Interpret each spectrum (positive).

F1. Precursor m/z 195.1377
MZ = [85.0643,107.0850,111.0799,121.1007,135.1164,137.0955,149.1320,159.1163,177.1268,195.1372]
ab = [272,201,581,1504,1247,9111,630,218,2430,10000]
label = ["","","C7H11O+ (C5H8O lost)","C9H13+ (C3H6O2 lost)","C10H15+ (C2H4O2 lost)","C9H13O+ (C3H6O lost)","C11H17+ (CH2O2 lost)","","C12H17O+ (H2O lost)","C12H19O2+ precursor"]
ID: Ion formula C12H19O2+; adduct and structure open. Retention 358 s.

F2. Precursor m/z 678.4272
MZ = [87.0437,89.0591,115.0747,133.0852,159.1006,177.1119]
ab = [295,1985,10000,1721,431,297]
label = ["","C4H9O2+","C6H11O2+","","C8H15O3+",""]
ID: Likely formula C30H60O15 ([M+NH4]+, ion C30H64NO15+). Retention 359 s.
Ranked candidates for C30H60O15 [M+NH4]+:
  CCCC(=O)OCCOCCOCCOCCOCCOCCOCCOCCOCCOCCOCCOCCOCCO (in silico) 14%
  C=COCCOCCOCCOCCOCCOCCOCCOCCOCCOCCOCCOCCOCCOCCO 11%
  CC(C)C(=O)OCCOCCOCCOCCOCCOCCOCCOCCOCCOCCOCCOCCOCCO (in silico) 4%
  none of these 71%

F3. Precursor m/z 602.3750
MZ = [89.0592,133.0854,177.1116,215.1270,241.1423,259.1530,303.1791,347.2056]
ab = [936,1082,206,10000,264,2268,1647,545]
label = ["C4H9O2+","","","C11H19O4+","","C13H23O5+","C15H27O6+",""]
ID: Likely formula C27H52O13 ([M+NH4]+, ion C27H56NO13+). Retention 361 s.
Ranked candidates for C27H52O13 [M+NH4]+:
  O=C(O)CCCCCCCC(=O)OCCOCCOCCOCCOCCOCCOCCOCCOCCO (in silico) 15%
  O=C(CCCCCCCC(=O)OCCOCCOCCOCCOCCO)OCCOCCOCCOCCO (in silico) 7%
  none of these 78%

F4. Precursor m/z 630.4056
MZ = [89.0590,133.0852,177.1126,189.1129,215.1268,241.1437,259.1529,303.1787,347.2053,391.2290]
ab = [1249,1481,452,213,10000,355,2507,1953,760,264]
label = ["C4H9O2+","","","","C11H19O4+","","C13H23O5+","C15H27O6+","",""]
ID: Likely formula C29H56O13 ([M+NH4]+, ion C29H60NO13+). Retention 362 s.

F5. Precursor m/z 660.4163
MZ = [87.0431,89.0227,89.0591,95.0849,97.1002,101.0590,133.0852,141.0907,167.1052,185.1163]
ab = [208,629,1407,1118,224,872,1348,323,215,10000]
label = ["","C3H5O3+","C4H9O2+","C7H11+","","C5H9O2+","","","","C10H17O3+"]
ID: Ion formula C30H62NO14+; adduct and structure open. This ion alone may not settle the call. Retention 363 s.

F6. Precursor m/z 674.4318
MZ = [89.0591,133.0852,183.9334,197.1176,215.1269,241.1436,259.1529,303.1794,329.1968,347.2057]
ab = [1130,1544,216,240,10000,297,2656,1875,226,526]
label = ["C4H9O2+","","","","C11H19O4+","","C13H23O5+","C15H27O6+","","C17H31O7+"]
ID: Likely formula C31H60O14 ([M+NH4]+, ion C31H64NO14+). Retention 365 s.

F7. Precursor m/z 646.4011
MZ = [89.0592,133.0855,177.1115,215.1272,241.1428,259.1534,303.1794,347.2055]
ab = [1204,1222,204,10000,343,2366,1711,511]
label = ["C4H9O2+","","","C11H19O4+","","C13H23O5+","C15H27O6+","C17H31O7+"]
ID: Likely formula C29H56O14 ([M+NH4]+, ion C29H60NO14+). Retention 366 s.
Ranked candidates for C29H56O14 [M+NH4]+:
  O=C(O)CCCCCCCC(=O)OCCOCCOCCOCCOCCOCCOCCOCCOCCOCCO (in silico) 16%
  none of these 84%

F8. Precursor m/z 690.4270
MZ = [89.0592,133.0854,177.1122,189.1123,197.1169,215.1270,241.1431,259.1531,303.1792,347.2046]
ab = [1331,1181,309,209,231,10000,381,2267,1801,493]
label = ["C4H9O2+","","","","","C11H19O4+","","C13H23O5+","C15H27O6+","C17H31O7+"]
ID: Likely formula C31H60O15 ([M+NH4]+, ion C31H64NO15+). Retention 370 s.
Ranked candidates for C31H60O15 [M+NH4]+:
  O=C(O)CCCCCCCC(=O)OCCOCCOCCOCCOCCOCCOCCOCCOCCOCCOCCO (in silico) 20%
  none of these 80%

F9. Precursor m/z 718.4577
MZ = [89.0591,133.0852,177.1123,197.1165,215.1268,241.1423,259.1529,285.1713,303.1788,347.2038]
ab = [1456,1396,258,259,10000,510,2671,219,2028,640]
label = ["C4H9O2+","","","","C11H19O4+","C13H21O4+","C13H23O5+","","C15H27O6+",""]
ID: Likely formula C33H64O15 ([M+NH4]+, ion C33H68NO15+). Retention 370 s.

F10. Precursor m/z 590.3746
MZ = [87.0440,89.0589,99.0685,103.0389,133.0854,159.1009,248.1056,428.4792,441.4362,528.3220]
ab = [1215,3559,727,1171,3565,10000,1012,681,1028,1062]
label = ["C4H7O2+","C4H9O2+","","C4H7O3+","","C8H15O3+","C17H14NO+","","",""]
ID: Likely formula C26H52O13 ([M+NH4]+, ion C26H56NO13+). Retention 374 s.
Ranked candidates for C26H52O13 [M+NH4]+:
  CCCCOC(=O)COCCOCCOCCOCCOCCOCCOCCOCCOCCOCCO (in silico) 14%
  none of these 86%

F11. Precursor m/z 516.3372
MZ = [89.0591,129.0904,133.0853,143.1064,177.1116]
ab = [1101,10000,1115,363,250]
label = ["C4H9O2+","C7H13O2+","","",""]
ID: Likely formula C23H46O11 ([M+NH4]+, ion C23H50NO11+). Retention 377 s.

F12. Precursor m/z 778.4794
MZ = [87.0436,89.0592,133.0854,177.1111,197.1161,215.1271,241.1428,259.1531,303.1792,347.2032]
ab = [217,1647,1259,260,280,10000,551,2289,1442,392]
label = ["","C4H9O2+","","","","C11H19O4+","C13H21O4+","C13H23O5+","C15H27O6+",""]
ID: Likely formula C35H68O17 ([M+NH4]+, ion C35H72NO17+). Retention 377 s.
Ranked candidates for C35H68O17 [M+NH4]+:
  O=C(O)CCCCCCCC(=O)OCCOCCOCCOCCOCCOCCOCCOCCOCCOCCOCCOCCOCCO (in silico) 22%
  none of these 78%

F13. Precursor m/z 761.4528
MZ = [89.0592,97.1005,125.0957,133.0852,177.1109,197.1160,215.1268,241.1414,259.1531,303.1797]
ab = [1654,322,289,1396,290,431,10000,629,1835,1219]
label = ["C4H9O2+","","","","","C11H17O3+","C11H19O4+","C13H21O4+","C13H23O5+","C15H27O6+"]
ID: Ion formula C35H69O17+; adduct and structure open. Retention 378 s.

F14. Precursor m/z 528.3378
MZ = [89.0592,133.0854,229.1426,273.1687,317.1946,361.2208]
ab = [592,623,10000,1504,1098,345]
label = ["C4H9O2+","","C12H21O4+","C14H25O5+","",""]
ID: Likely formula C24H46O11 ([M+NH4]+, ion C24H50NO11+). Retention 382 s.

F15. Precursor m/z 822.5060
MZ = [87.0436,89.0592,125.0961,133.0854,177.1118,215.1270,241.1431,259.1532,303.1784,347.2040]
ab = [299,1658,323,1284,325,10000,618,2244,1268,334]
label = ["","C4H9O2+","","","","C11H19O4+","C13H21O4+","C13H23O5+","C15H27O6+",""]
ID: Likely formula C37H72O18 ([M+NH4]+, ion C37H76NO18+). Retention 382 s.
Ranked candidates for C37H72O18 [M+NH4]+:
  O=C(O)CCCCCCCC(=O)OCCOCCOCCOCCOCCOCCOCCOCCOCCOCCOCCOCCOCCOCCO (in silico) 17%
  none of these 83%

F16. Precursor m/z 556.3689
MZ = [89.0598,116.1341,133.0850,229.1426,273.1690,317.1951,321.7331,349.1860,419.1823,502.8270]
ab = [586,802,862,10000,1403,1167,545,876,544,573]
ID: Unassigned. Retention 383 s.

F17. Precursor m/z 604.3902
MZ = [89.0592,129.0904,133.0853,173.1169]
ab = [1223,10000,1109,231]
label = ["C4H9O2+","C7H13O2+","",""]
ID: Likely formula C27H54O13 ([M+NH4]+, ion C27H58NO13+). Retention 386 s.
Ranked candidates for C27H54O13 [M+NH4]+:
  CCC(C)C(=O)OCCOCCOCCOCCOCCOCCOCCOCCOCCOCCOCCO 23%
  CC(C)CC(=O)OCCOCCOCCOCCOCCOCCOCCOCCOCCOCCOCCO (in silico) 6%
  CCCCC(=O)OCCOCCOCCOCCOCCOCCOCCOCCOCCOCCOCCO (in silico) 5%
  none of these 66%

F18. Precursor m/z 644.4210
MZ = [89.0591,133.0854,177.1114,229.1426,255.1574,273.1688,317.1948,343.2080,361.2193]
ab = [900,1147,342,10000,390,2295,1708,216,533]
label = ["C4H9O2+","","","C12H21O4+","","C14H25O5+","C16H29O6+","",""]
ID: Likely formula C30H58O13 ([M+NH4]+, ion C30H62NO13+). Retention 390 s.

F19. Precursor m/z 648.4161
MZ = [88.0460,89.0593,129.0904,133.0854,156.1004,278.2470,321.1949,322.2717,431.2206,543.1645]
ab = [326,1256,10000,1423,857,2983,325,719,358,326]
label = ["","C4H9O2+","C7H13O2+","","C8H14NO2+","C18H32NO+","","C20H36NO2+","",""]
ID: Ion formula C29H62NO14+; adduct and structure open. Retention 392 s.

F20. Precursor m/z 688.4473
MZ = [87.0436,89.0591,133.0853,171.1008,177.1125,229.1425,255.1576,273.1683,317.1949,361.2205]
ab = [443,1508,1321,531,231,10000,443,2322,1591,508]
label = ["C4H7O2+","C4H9O2+","","C9H15O3+","","C12H21O4+","C14H23O4+","C14H25O5+","C16H29O6+","C18H33O7+"]
ID: Likely formula C32H62O14 ([M+NH4]+, ion C32H66NO14+). Class: Fatty Acyls. Retention 395 s.

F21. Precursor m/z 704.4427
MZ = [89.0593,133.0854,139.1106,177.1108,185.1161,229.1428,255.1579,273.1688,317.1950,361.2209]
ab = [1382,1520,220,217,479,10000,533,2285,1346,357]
label = ["C4H9O2+","","","","C10H17O3+","C12H21O4+","C14H23O4+","C14H25O5+","C16H29O6+",""]
ID: Likely formula C32H62O15 ([M+NH4]+, ion C32H66NO15+). Retention 397 s.
Ranked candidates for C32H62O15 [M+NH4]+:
  O=C(O)CCCCCCCCC(=O)OCCOCCOCCOCCOCCOCCOCCOCCOCCOCCOCCO (in silico) 12%
  O=C(CCCCCCCCC(=O)OCCOCCOCCOCCOCCOCCO)OCCOCCOCCOCCOCCO (in silico) 4%
  none of these 84%

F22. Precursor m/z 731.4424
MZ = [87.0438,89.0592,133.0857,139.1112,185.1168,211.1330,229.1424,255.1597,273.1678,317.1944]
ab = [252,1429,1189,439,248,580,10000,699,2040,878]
label = ["","C4H9O2+","","C9H15O+","","","C12H21O4+","","C14H25O5+","C16H29O6+"]
ID: Ion formula C34H67O16+; adduct and structure open. This ion alone may not settle the call. Retention 401 s.

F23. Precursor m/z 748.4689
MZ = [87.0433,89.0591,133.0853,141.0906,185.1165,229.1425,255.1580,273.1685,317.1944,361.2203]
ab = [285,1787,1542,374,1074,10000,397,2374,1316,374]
label = ["","C4H9O2+","","","C10H17O3+","C12H21O4+","","C14H25O5+","C16H29O6+",""]
ID: Likely formula C34H66O16 ([M+NH4]+, ion C34H70NO16+). Retention 402 s.
Ranked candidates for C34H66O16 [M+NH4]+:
  O=C(O)CCCCCCCCC(=O)OCCOCCOCCOCCOCCOCCOCCOCCOCCOCCOCCOCCO (in silico) 9%
  O=C(CCCCCCCCC(=O)OCCOCCOCCOCCOCCOCCO)OCCOCCOCCOCCOCCOCCO (in silico) 7%
  none of these 84%

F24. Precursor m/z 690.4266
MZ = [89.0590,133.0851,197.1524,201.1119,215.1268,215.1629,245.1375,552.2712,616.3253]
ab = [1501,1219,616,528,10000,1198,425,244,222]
label = ["C4H9O2+","","C12H21O2+","C10H17O4+","C11H19O4+","C12H23O3+","C12H21O5+","",""]
ID: Likely formula C31H60O15 ([M+NH4]+, ion C31H64NO15+). Retention 406 s.
Ranked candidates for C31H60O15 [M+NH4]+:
  COC(=O)CCCCCCC(=O)OCCOCCOCCOCCOCCOCCOCCOCCOCCOCCOCCO (in silico) 16%
  none of these 84%

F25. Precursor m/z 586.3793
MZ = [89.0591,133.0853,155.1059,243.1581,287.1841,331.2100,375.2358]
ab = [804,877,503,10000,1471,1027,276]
label = ["C4H9O2+","","C9H15O2+","C13H23O4+","C15H27O5+","",""]
ID: Likely formula C27H52O12 ([M+NH4]+, ion C27H56NO12+). Retention 418 s.
Ranked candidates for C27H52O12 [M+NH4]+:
  O=C(CCCCCCCCCC(=O)OCCOCCOCCOCCO)OCCOCCOCCOCCO (in silico) 15%
  none of these 85%

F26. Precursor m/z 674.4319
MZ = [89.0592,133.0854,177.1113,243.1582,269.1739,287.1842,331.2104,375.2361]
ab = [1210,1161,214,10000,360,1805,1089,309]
label = ["C4H9O2+","","","C13H23O4+","","C15H27O5+","C17H31O6+",""]
ID: Likely formula C31H60O14 ([M+NH4]+, ion C31H64NO14+). Retention 424 s.
Ranked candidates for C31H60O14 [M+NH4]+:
  O=C(O)CCCCCCCCCC(=O)OCCOCCOCCOCCOCCOCCOCCOCCOCCOCCO (in silico) 9%
  O=C(CCCCCCCCCC(=O)OCCOCCOCCOCCOCCOCCO)OCCOCCOCCOCCO (in silico) 3%
  none of these 88%

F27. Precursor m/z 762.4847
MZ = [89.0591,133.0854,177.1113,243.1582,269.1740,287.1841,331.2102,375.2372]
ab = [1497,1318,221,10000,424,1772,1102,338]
label = ["C4H9O2+","","","C13H23O4+","C15H25O4+","C15H27O5+","C17H31O6+",""]
ID: Likely formula C35H68O16 ([M+NH4]+, ion C35H72NO16+). Retention 429 s.
Ranked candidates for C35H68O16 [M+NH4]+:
  O=C(O)CCCCCCCCCC(=O)OCCOCCOCCOCCOCCOCCOCCOCCOCCOCCOCCOCCO (in silico) 19%
  none of these 81%

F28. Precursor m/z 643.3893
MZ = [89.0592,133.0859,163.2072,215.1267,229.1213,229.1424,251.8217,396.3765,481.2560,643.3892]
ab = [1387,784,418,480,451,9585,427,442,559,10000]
label = ["C4H9O2+","","","C11H19O4+","C15H17O2+","C12H21O4+","","","","C30H59O14+ precursor"]
ID: Ion formula C30H59O14+; adduct and structure open. This ion alone may not settle the call. Retention 434 s.

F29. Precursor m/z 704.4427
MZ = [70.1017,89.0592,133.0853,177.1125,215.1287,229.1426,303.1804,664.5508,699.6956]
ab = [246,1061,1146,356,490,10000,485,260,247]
label = ["","C4H9O2+","","","","C12H21O4+","","",""]
ID: Likely formula C32H62O15 ([M+NH4]+, ion C32H66NO15+). Retention 438 s.
Ranked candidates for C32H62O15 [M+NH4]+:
  COC(=O)CCCCCCCC(=O)OCCOCCOCCOCCOCCOCCOCCOCCOCCOCCOCCO (in silico) 16%
  none of these 84%

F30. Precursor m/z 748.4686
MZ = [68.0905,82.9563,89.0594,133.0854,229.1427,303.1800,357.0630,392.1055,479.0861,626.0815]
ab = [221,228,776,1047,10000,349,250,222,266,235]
label = ["","","C4H9O2+","","C12H21O4+","","","","",""]
ID: Likely formula C34H66O16 ([M+NH4]+, ion C34H70NO16+). Retention 440 s.
Ranked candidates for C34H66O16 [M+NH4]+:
  COC(=O)CCCCCCCC(=O)OCCOCCOCCOCCOCCOCCOCCOCCOCCOCCOCCOCCO (in silico) 9%
  O=C(O)CCCCCCCCC(=O)OCCOCCOCCOCCOCCOCCOCCOCCOCCOCCOCCOCCO (in silico) 3%
  none of these 88%

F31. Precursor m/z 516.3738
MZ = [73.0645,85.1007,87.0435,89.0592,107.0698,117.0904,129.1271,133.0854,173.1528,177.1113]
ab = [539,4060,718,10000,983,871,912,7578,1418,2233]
label = ["C4H9O+","C6H13+","C4H7O2+","C4H9O2+","C4H11O3+","C6H13O2+","C8H17O+","","C10H21O2+","C8H17O4+"]
ID: Level 3: related to the [M+NH4]+ ion of Polidocanol, CCCCCCCCCCCCOCCOCCOCCOCCOCCOCCOCCOCCOCCO, with -C6H12 (-84.0939 Da). Ion C24H54NO10+, neutral C24H50O10. Probably C6H12 fewer (shorter chain); the site is not known. Treat the relationship as a lead only. Retention 447 s.

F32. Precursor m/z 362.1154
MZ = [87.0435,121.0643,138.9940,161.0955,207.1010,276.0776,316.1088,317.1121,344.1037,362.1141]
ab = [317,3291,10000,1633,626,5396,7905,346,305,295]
label = ["C4H7O2+","C8H9O+","C7H4ClO+","C11H13O+","C12H15O3+","C15H15ClNO2+ (C4H6O2 lost)","C18H19ClNO2+ (CH2O2 lost)","","C19H19ClNO3+ (H2O lost)","C19H21ClNO4+ precursor"]
ID: bezafibrate, C19H20ClNO4, [M+H]+, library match (level 2). SMILES c1cc(OC(C)(C)C(=O)O)ccc1CCNC(=O)c1ccc(Cl)cc1. Retention 455 s.

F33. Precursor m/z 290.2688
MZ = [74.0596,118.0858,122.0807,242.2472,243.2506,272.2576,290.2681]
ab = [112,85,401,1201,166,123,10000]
label = ["C3H8NO+","C5H12NO2+","C4H12NO3+","C15H32NO+ (CH4O2 lost)","","C16H34NO2+ (H2O lost)","C16H36NO3+ precursor"]
ID: Likely formula C16H35NO3 ([M+H]+, ion C16H36NO3+). Retention 463 s.
Ranked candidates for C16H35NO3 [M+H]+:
  N,N-bis(2-hydroxyethyl)dodecan-1-amine oxide, CCCCCCCCCCCC[N+]([O-])(CCO)CCO 46%
  none of these 54%

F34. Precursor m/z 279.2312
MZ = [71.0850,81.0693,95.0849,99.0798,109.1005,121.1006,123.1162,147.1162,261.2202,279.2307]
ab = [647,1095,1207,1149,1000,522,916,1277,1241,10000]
label = ["C5H11+","C6H9+","C7H11+","C6H11O+","C8H13+","C9H13+","C9H15+","C11H15+","C18H29O+ (H2O lost)","C18H31O2+ precursor"]
ID: Ion formula C18H31O2+; adduct and structure open. Class: Fatty Acyls. Retention 477 s.

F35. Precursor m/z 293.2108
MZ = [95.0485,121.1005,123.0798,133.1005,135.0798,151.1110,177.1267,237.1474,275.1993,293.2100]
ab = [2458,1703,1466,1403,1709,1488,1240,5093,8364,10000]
label = ["C6H7O+","C9H13+","C8H11O+","","C9H11O+","C10H15O+","C12H17O+","C14H21O3+ (C4H8 lost)","C18H27O2+ (H2O lost)","C18H29O3+ precursor"]
ID: Ion formula C18H29O3+; adduct and structure open. Retention 479 s.
Ranked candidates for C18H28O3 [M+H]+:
  FA 18:4+1O, CCC=CCC1C(=O)C=CC1CCCCCCCC(=O)O 16%
  11-[3-[(Z)-pent-2-enyl]oxiren-2-yl]undec-9-enoic acid, CCC=CCC1=C(CC=CCCCCCCCC(=O)O)O1 4%
  8-[5-[(E)-hex-1-enyl]furan-2-yl]octanoic acid, CCCCC=Cc1ccc(CCCCCCCC(=O)O)o1 3%
  none of these 77%

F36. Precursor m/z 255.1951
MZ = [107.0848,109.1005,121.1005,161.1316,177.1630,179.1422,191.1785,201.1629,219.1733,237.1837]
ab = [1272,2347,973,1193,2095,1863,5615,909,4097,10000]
label = ["C8H11+","C8H13+","C9H13+","C12H17+ (C3H10O3 lost)","C13H21+ (C2H6O3 lost)","C12H19O+ (C3H8O2 lost)","C14H23+ (CH2O2 + H2O lost)","C15H21+ (3 H2O lost)","C15H23O+ (2 H2O lost)","C15H25O2+ (H2O lost)"]
ID: Ion formula C15H27O3+; adduct and structure open. Retention 485 s.

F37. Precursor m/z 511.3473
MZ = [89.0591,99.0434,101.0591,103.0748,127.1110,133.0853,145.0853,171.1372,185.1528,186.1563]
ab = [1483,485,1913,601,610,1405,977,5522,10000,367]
label = ["C4H9O2+","C5H7O2+","C5H9O2+","C5H11O2+","C8H15O+","","C7H13O3+","C10H19O2+","C11H21O2+",""]
ID: Ion formula C25H51O10+; adduct and structure open. Retention 510 s.

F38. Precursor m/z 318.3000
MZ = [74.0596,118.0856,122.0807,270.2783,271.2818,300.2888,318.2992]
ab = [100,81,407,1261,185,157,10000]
label = ["C3H8NO+","C5H12NO2+","C4H12NO3+","C17H36NO+ (CH4O2 lost)","","C18H38NO2+ (H2O lost)","C18H40NO3+ precursor"]
ID: Ion formula C18H40NO3+; adduct and structure open. Retention 514 s.
Ranked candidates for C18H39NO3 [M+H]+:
  N,N-bis(2-hydroxyethyl)tetradecan-1-amine oxide, CCCCCCCCCCCCCC[N+]([O-])(CCO)CCO 27%
  none of these 73%

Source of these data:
Source given for the study: environmental samples
Mass spectrometer: LTQ Orbitrap Elite
Material: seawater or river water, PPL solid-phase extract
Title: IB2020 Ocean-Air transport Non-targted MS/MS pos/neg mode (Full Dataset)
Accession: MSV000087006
